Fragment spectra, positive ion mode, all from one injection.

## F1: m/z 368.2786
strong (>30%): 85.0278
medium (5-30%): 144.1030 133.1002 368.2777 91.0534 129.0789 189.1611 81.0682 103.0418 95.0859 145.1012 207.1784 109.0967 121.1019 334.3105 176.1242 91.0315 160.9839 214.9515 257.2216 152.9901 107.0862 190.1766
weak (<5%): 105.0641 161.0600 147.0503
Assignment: Composition C21H38NO4+; not identified further. It comes off at 377 s.
Fragment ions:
m/z 85.0278 C4H5O2+
m/z 91.0534 C7H7+
m/z 95.0859 C7H11+
m/z 107.0862 C8H11+
m/z 121.1019 C9H13+
m/z 133.1002 C10H13+
m/z 145.1012 C11H13+
m/z 161.0600 C10H9O2+
m/z 368.2777 precursor

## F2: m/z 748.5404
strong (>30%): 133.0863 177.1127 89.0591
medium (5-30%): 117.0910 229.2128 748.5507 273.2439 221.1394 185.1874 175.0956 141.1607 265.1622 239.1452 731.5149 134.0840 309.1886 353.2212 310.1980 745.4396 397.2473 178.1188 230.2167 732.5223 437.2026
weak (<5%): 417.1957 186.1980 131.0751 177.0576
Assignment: Composition C36H78NO14+; not identified further. It comes off at 392 s.
Fragment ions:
m/z 89.0591 C4H9O2+
m/z 117.0910 C6H13O2+
m/z 133.0863 C6H13O3+
m/z 175.0956 C8H15O4+
m/z 177.1127 C8H17O4+
m/z 221.1394 C10H21O5+
m/z 273.2439 C19H31N+•
m/z 309.1886 C14H29O7+
m/z 731.5149 C36H75O14+

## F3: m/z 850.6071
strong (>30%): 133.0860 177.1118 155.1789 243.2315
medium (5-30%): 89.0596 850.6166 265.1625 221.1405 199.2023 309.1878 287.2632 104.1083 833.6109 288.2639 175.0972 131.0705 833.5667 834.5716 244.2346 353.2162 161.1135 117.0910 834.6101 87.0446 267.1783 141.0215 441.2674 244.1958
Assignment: Composition C41H88NO16+; not identified further. Likely class: Organooxygen compounds. It comes off at 411 s.
Fragment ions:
m/z 87.0446 C4H7O2+
m/z 89.0596 C4H9O2+
m/z 117.0910 C6H13O2+
m/z 131.0705 C6H11O3+
m/z 133.0860 C6H13O3+
m/z 155.1789 C11H23+
m/z 175.0972 C8H15O4+
m/z 177.1118 C8H17O4+
m/z 221.1405 C13H19NO2+•
m/z 243.2315 C15H31O2+
m/z 265.1625 C12H25O6+
m/z 267.1783 C12H27O6+
m/z 353.2162 C16H33O8+
m/z 441.2674 C20H41O10+
m/z 850.6166 precursor

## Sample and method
Organism or sample type: Mus musculus
MS platform: maXis
Preparation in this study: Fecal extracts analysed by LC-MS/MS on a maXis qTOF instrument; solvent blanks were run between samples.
Material: feces
Time: 24 hours
Treatment: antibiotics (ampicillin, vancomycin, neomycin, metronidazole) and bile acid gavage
Method: maXis qTOF, LC-MS/MS
Study: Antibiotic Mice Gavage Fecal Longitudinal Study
